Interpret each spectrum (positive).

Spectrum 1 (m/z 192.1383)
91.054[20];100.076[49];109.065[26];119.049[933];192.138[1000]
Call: The ion is C12H18NO+. Likely class: Benzene and substituted derivatives. Estimated probability 1.00. tR 1.0 min.
Peak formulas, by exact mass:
  m/z 192.138 precursor
  m/z 119.049 C8H7O+ (C4H11N lost)
  m/z 100.076 C5H10NO+ (C7H8 lost)

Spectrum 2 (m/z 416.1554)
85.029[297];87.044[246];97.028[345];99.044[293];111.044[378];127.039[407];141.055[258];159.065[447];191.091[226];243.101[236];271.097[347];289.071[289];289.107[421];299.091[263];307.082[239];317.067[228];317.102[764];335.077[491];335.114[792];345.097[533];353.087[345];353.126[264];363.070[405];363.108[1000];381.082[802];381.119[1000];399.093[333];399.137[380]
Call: C18H26NO10+; most likely C18H22O10 as [M+NH4]+. No structure assigned. Estimated probability 0.96. tR 1.0 min.
Peak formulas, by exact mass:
  m/z 381.119 C18H21O9+ (H2O + NH3 lost)
  m/z 363.108 C18H19O8+ (2 H2O + NH3 lost)
  m/z 353.087 C16H17O9+ (C2H9NO lost)
  m/z 345.097 C18H17O7+ (H9NO3 lost)
  m/z 335.114 C17H19O7+ (CH7NO3 lost)
  m/z 335.077 C16H15O8+ (C2H11NO2 lost)
  m/z 317.102 C17H17O6+ (CH9NO4 lost)
  m/z 317.067 C16H13O7+ (C2H13NO3 lost)
  m/z 307.082 C15H15O7+ (C3H11NO3 lost)
  m/z 299.091 C17H15O5+ (CH11NO5 lost)
  m/z 289.107 C16H17O5+ (C2H9NO5 lost)
  m/z 289.071 C15H13O6+ (C3H13NO4 lost)
  m/z 271.097 C16H15O4+ (C2H11NO6 lost)
  m/z 243.101 C15H15O3+ (C3H11NO7 lost)
  m/z 191.091 C8H15O5+
  m/z 159.065 C7H11O4+
  m/z 141.055 C7H9O3+
  m/z 127.039 C6H7O3+
  m/z 111.044 C6H7O2+
  m/z 99.044 C5H7O2+
  m/z 97.028 C5H5O2+
  m/z 87.044 C4H7O2+
  m/z 85.029 C4H5O2+

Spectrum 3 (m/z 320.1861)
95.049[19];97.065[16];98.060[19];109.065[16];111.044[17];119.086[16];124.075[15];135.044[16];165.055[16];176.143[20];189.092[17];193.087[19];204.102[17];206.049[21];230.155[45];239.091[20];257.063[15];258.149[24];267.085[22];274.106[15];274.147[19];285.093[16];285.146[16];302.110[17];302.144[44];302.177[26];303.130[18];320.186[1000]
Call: The ion is C18H26NO4+. Estimated probability 0.91. tR 0.8 min.
Peak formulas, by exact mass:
  m/z 320.186 precursor
  m/z 258.149 C16H20NO2+ (C2H6O2 lost)
  m/z 230.155 C15H20NO+ (C3H6O3 lost)
  m/z 204.102 C12H14NO2+ (C6H12O2 lost)
  m/z 193.087 C11H13O3+ (C7H13NO lost)
  m/z 189.092 C12H13O2+ (C6H13NO2 lost)
  m/z 176.143 C12H18N+ (C6H8O4 lost)
  m/z 165.055 C9H9O3+ (C9H17NO lost)
  m/z 135.044 C8H7O2+ (C10H19NO2 lost)
  m/z 124.075 C7H10NO+ (C11H16O3 lost)
  m/z 119.086 C9H11+
  m/z 111.044 C6H7O2+
  m/z 109.065 C7H9O+
  m/z 98.060 C5H8NO+
  m/z 97.065 C6H9O+
  m/z 95.049 C6H7O+

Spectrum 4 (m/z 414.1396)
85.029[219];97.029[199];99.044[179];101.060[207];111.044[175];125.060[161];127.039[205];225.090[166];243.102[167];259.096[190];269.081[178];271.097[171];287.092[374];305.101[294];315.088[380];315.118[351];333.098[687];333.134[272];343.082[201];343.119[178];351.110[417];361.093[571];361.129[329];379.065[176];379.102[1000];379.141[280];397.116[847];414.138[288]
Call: C18H24NO10+; most likely C18H20O10 as [M+NH4]+. No structure assigned. Estimated probability 0.97. tR 1.0 min.
Peak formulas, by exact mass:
  m/z 414.138 precursor
  m/z 379.102 C18H19O9+ (H2O + NH3 lost)
  m/z 361.093 C18H17O8+ (2 H2O + NH3 lost)
  m/z 343.082 C18H15O7+ (H9NO3 lost)
  m/z 287.092 C16H15O5+ (C2H9NO5 lost)
  m/z 271.097 C16H15O4+ (C2H9NO6 lost)
  m/z 269.081 C16H13O4+ (C2H11NO6 lost)
  m/z 259.096 C15H15O4+ (C3H9NO6 lost)
  m/z 243.102 C15H15O3+ (C3H9NO7 lost)
  m/z 225.090 C15H13O2+ (C3H11NO8 lost)
  m/z 127.039 C6H7O3+
  m/z 125.060 C7H9O2+
  m/z 111.044 C6H7O2+
  m/z 101.060 C5H9O2+
  m/z 99.044 C5H7O2+
  m/z 97.029 C5H5O2+
  m/z 85.029 C4H5O2+

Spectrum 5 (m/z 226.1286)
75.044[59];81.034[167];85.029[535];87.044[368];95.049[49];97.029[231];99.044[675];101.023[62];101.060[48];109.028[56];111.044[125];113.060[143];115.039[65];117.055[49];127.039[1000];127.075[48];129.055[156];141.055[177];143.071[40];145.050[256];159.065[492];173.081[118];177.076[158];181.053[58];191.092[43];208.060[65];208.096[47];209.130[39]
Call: C8H20NO6+; most likely C8H16O6 as [M+NH4]+. No structure assigned. Likely class: Organooxygen compounds. Estimated probability 0.98. tR 0.9 min.
Peak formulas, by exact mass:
  m/z 191.092 C8H15O5+ (H2O + NH3 lost)
  m/z 177.076 C7H13O5+ (CH7NO lost)
  m/z 173.081 C8H13O4+ (2 H2O + NH3 lost)
  m/z 159.065 C7H11O4+ (CH9NO2 lost)
  m/z 145.050 C6H9O4+ (C2H11NO2 lost)
  m/z 141.055 C7H9O3+ (CH11NO3 lost)
  m/z 129.055 C6H9O3+ (C2H11NO3 lost)
  m/z 127.075 C7H11O2+ (CH9NO4 lost)
  m/z 127.039 C6H7O3+ (C2H13NO3 lost)
  m/z 117.055 C5H9O3+ (C3H11NO3 lost)
  m/z 115.039 C5H7O3+ (C3H13NO3 lost)
  m/z 113.060 C6H9O2+ (C2H11NO4 lost)
  m/z 111.044 C6H7O2+ (C2H13NO4 lost)
  m/z 109.028 C6H5O2+ (C2H15NO4 lost)
  m/z 101.060 C5H9O2+ (C3H11NO4 lost)
  m/z 101.023 C4H5O3+ (C4H15NO3 lost)
  m/z 99.044 C5H7O2+ (C3H13NO4 lost)
  m/z 97.029 C5H5O2+ (C3H15NO4 lost)
  m/z 95.049 C6H7O+ (C2H13NO5 lost)
  m/z 87.044 C4H7O2+ (C4H13NO4 lost)
  m/z 85.029 C4H5O2+ (C4H15NO4 lost)
  m/z 81.034 C5H5O+ (C3H15NO5 lost)
  m/z 75.044 C3H7O2+ (C5H13NO4 lost)

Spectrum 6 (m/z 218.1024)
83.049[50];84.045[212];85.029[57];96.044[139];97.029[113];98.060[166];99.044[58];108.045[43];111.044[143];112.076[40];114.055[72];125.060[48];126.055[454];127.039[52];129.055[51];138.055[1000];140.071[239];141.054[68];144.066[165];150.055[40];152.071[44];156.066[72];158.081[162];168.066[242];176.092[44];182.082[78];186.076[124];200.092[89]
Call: The ion is C9H16NO5+. Estimated probability 1.00. tR 0.9 min.
Peak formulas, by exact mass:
  m/z 200.092 C9H14NO4+ (H2O lost)
  m/z 186.076 C8H12NO4+ (CH4O lost)
  m/z 182.082 C9H12NO3+ (2 H2O lost)
  m/z 176.092 C7H14NO4+ (C2H2O lost)
  m/z 168.066 C8H10NO3+ (CH6O2 lost)
  m/z 158.081 C7H12NO3+ (C2H4O2 lost)
  m/z 156.066 C7H10NO3+ (C2H6O2 lost)
  m/z 152.071 C8H10NO2+ (CH6O3 lost)
  m/z 150.055 C8H8NO2+ (CH8O3 lost)
  m/z 144.066 C6H10NO3+ (C3H6O2 lost)
  m/z 141.054 C7H9O3+ (C2H7NO2 lost)
  m/z 140.071 C7H10NO2+ (C2H6O3 lost)
  m/z 138.055 C7H8NO2+ (C2H8O3 lost)
  m/z 129.055 C6H9O3+ (C3H7NO2 lost)
  m/z 127.039 C6H7O3+ (C3H9NO2 lost)
  m/z 126.055 C6H8NO2+ (C3H8O3 lost)
  m/z 125.060 C7H9O2+ (C2H7NO3 lost)
  m/z 114.055 C5H8NO2+ (C4H8O3 lost)
  m/z 111.044 C6H7O2+ (C3H9NO3 lost)
  m/z 108.045 C6H6NO+ (C3H10O4 lost)
  m/z 99.044 C5H7O2+ (C4H9NO3 lost)
  m/z 98.060 C5H8NO+ (C4H8O4 lost)
  m/z 97.029 C5H5O2+ (C4H11NO3 lost)
  m/z 96.044 C5H6NO+ (C4H10O4 lost)
  m/z 85.029 C4H5O2+ (C5H11NO3 lost)
  m/z 84.045 C4H6NO+ (C5H10O4 lost)
  m/z 83.049 C5H7O+ (C4H9NO4 lost)

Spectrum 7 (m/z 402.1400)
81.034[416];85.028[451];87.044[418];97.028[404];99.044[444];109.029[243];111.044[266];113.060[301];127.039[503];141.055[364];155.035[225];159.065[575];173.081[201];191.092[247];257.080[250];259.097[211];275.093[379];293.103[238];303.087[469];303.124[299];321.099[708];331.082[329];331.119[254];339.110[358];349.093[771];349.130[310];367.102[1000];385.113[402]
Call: C17H24NO10+; most likely C17H20O10 as [M+NH4]+. No structure assigned. Estimated probability 0.98. tR 1.0 min.
Peak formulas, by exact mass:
  m/z 385.113 C17H21O10+ (NH3 lost)
  m/z 367.102 C17H19O9+ (H2O + NH3 lost)
  m/z 331.082 C17H15O7+ (H9NO3 lost)
  m/z 303.087 C16H15O6+ (CH9NO4 lost)
  m/z 275.093 C15H15O5+ (C2H9NO5 lost)
  m/z 259.097 C15H15O4+ (C2H9NO6 lost)
  m/z 257.080 C15H13O4+ (C2H11NO6 lost)
  m/z 191.092 C8H15O5+
  m/z 173.081 C8H13O4+
  m/z 159.065 C7H11O4+
  m/z 155.035 C7H7O4+
  m/z 141.055 C7H9O3+
  m/z 127.039 C6H7O3+
  m/z 113.060 C6H9O2+
  m/z 111.044 C6H7O2+
  m/z 109.029 C6H5O2+
  m/z 99.044 C5H7O2+
  m/z 97.028 C5H5O2+
  m/z 87.044 C4H7O2+
  m/z 85.028 C4H5O2+
  m/z 81.034 C5H5O+

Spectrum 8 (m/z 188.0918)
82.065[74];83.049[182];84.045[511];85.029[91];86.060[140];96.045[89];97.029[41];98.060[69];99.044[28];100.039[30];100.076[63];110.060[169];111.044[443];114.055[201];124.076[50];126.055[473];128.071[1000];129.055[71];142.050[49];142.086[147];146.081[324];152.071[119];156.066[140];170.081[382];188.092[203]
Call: The ion is C8H14NO4+. Likely class: Organooxygen compounds. May be an in-source fragment. Estimated probability 1.00. tR 1.0 min.
Peak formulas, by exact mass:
  m/z 188.092 precursor
  m/z 170.081 C8H12NO3+ (H2O lost)
  m/z 156.066 C7H10NO3+ (CH4O lost)
  m/z 152.071 C8H10NO2+ (2 H2O lost)
  m/z 146.081 C6H12NO3+ (C2H2O lost)
  m/z 142.086 C7H12NO2+ (CH2O2 lost)
  m/z 142.050 C6H8NO3+ (C2H6O lost)
  m/z 129.055 C6H9O3+ (C2H5NO lost)
  m/z 128.071 C6H10NO2+ (C2H4O2 lost)
  m/z 126.055 C6H8NO2+ (C2H6O2 lost)
  m/z 124.076 C7H10NO+ (CH2O2 + H2O lost)
  m/z 114.055 C5H8NO2+ (C3H6O2 lost)
  m/z 111.044 C6H7O2+ (C2H7NO2 lost)
  m/z 110.060 C6H8NO+ (C2H6O3 lost)
  m/z 100.076 C5H10NO+ (C3H4O3 lost)
  m/z 98.060 C5H8NO+ (C3H6O3 lost)
  m/z 97.029 C5H5O2+ (C3H9NO2 lost)
  m/z 96.045 C5H6NO+ (C3H8O3 lost)
  m/z 86.060 C4H8NO+ (C4H6O3 lost)
  m/z 85.029 C4H5O2+ (C4H9NO2 lost)
  m/z 84.045 C4H6NO+ (C4H8O3 lost)
  m/z 83.049 C5H7O+ (C3H7NO3 lost)
  m/z 82.065 C5H8N+ (C3H6O4 lost)

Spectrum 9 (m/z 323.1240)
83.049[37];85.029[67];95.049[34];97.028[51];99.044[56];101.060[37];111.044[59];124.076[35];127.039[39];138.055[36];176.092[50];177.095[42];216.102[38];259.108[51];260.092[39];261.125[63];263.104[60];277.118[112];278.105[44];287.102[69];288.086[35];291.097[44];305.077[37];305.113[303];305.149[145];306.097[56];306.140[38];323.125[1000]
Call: The ion is C15H19N2O6+. Estimated probability 0.99. tR 1.0 min.
Peak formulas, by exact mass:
  m/z 323.125 precursor
  m/z 306.097 C15H16NO6+ (NH3 lost)
  m/z 305.113 C15H17N2O5+ (H2O lost)
  m/z 288.086 C15H14NO5+ (H2O + NH3 lost)
  m/z 277.118 C14H17N2O4+ (CH2O2 lost)
  m/z 263.104 C13H15N2O4+ (C2H4O2 lost)
  m/z 260.092 C14H14NO4+ (CH5NO2 lost)
  m/z 259.108 C14H15N2O3+ (CH2O2 + H2O lost)
  m/z 216.102 C13H14NO2+ (C2H5NO4 lost)
  m/z 176.092 C7H14NO4+ (C8H5NO2 lost)
  m/z 138.055 C7H8NO2+ (C8H11NO4 lost)
  m/z 127.039 C6H7O3+ (C9H12N2O3 lost)
  m/z 124.076 C7H10NO+ (C8H9NO5 lost)
  m/z 111.044 C6H7O2+
  m/z 101.060 C5H9O2+
  m/z 99.044 C5H7O2+
  m/z 97.028 C5H5O2+
  m/z 95.049 C6H7O+
  m/z 85.029 C4H5O2+
  m/z 83.049 C5H7O+

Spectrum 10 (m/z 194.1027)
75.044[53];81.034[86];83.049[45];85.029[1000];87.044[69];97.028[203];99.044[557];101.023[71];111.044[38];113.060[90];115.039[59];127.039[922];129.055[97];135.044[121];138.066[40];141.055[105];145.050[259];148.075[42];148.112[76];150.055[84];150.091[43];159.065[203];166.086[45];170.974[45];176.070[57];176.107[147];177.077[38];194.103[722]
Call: C7H16NO5+; most likely C7H12O5 as [M+NH4]+. No structure assigned. Estimated probability 0.98. tR 1.0 min.
Peak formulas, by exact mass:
  m/z 194.103 precursor
  m/z 159.065 C7H11O4+ (H2O + NH3 lost)
  m/z 145.050 C6H9O4+ (CH7NO lost)
  m/z 141.055 C7H9O3+ (2 H2O + NH3 lost)
  m/z 129.055 C6H9O3+ (CH7NO2 lost)
  m/z 127.039 C6H7O3+ (CH9NO2 lost)
  m/z 115.039 C5H7O3+ (C2H9NO2 lost)
  m/z 113.060 C6H9O2+ (CH7NO3 lost)
  m/z 101.023 C4H5O3+ (C3H11NO2 lost)
  m/z 99.044 C5H7O2+ (C2H9NO3 lost)
  m/z 97.028 C5H5O2+ (C2H11NO3 lost)
  m/z 87.044 C4H7O2+ (C3H9NO3 lost)
  m/z 85.029 C4H5O2+ (C3H11NO3 lost)
  m/z 83.049 C5H7O+ (C2H9NO4 lost)
  m/z 81.034 C5H5O+ (C2H11NO4 lost)
  m/z 75.044 C3H7O2+ (C4H9NO3 lost)

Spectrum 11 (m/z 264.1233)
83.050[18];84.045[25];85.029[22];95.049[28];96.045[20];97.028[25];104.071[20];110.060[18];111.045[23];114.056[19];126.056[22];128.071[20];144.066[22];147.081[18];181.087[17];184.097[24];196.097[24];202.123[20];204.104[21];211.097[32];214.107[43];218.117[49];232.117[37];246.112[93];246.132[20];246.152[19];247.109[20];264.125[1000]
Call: The ion is C14H18NO4+. Estimated probability 0.99. tR 1.0 min.
Peak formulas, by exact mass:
  m/z 264.125 precursor
  m/z 246.112 C14H16NO3+ (H2O lost)
  m/z 218.117 C13H16NO2+ (CH2O2 lost)
  m/z 214.107 C10H16NO4+ (C4H2 lost)
  m/z 211.097 C11H15O4+ (C3H3N lost)
  m/z 202.123 C13H16NO+ (CH2O3 lost)
  m/z 196.097 C10H14NO3+ (C4H4O lost)
  m/z 184.097 C9H14NO3+ (C5H4O lost)
  m/z 181.087 C10H13O3+ (C4H5NO lost)
  m/z 147.081 C10H11O+ (C4H7NO3 lost)
  m/z 144.066 C6H10NO3+ (C8H8O lost)
  m/z 128.071 C6H10NO2+ (C8H8O2 lost)
  m/z 126.056 C6H8NO2+ (C8H10O2 lost)
  m/z 114.056 C5H8NO2+ (C9H10O2 lost)
  m/z 111.045 C6H7O2+ (C8H11NO2 lost)
  m/z 110.060 C6H8NO+ (C8H10O3 lost)
  m/z 104.071 C4H10NO2+ (C10H8O2 lost)
  m/z 97.028 C5H5O2+ (C9H13NO2 lost)
  m/z 96.045 C5H6NO+ (C9H12O3 lost)
  m/z 95.049 C6H7O+ (C8H11NO3 lost)
  m/z 85.029 C4H5O2+ (C10H13NO2 lost)
  m/z 84.045 C4H6NO+ (C10H12O3 lost)
  m/z 83.050 C5H7O+ (C9H11NO3 lost)

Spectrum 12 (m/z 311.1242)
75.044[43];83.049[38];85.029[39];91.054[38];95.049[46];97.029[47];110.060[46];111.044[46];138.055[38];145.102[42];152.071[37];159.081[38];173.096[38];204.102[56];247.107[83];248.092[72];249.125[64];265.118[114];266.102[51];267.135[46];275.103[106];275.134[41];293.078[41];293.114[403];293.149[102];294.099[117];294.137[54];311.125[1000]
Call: C14H19N2O6+; most likely C14H18N2O6 as [M+H]+. No structure assigned. Estimated probability 0.84. tR 1.0 min.
Peak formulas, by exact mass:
  m/z 311.125 precursor
  m/z 293.114 C14H17N2O5+ (H2O lost)
  m/z 275.103 C14H15N2O4+ (2 H2O lost)
  m/z 267.135 C13H19N2O4+ (CO2 lost)
  m/z 266.102 C13H16NO5+ (CH3NO lost)
  m/z 265.118 C13H17N2O4+ (CH2O2 lost)
  m/z 248.092 C13H14NO4+ (CH5NO2 lost)
  m/z 247.107 C13H15N2O3+ (CH2O2 + H2O lost)
  m/z 204.102 C12H14NO2+ (C2H5NO4 lost)
  m/z 173.096 C12H13O+ (C2H6N2O5 lost)
  m/z 159.081 C11H11O+ (C3H8N2O5 lost)
  m/z 152.071 C8H10NO2+ (C6H9NO4 lost)
  m/z 145.102 C11H13+ (C3H6N2O6 lost)
  m/z 138.055 C7H8NO2+ (C7H11NO4 lost)
  m/z 111.044 C6H7O2+
  m/z 110.060 C6H8NO+
  m/z 97.029 C5H5O2+
  m/z 95.049 C6H7O+
  m/z 91.054 C7H7+
  m/z 85.029 C4H5O2+
  m/z 83.049 C5H7O+
  m/z 75.044 C3H7O2+

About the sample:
Source given for the study: environmental samples
Mass spectrometer: Q Exactive
Study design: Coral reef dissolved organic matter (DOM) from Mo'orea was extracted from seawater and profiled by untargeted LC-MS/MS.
Setting: coral reef, Mo'orea
Method: Q Exactive LC-MS/MS, PPL extract
Material: seawater DOM (PPL extract)
Title: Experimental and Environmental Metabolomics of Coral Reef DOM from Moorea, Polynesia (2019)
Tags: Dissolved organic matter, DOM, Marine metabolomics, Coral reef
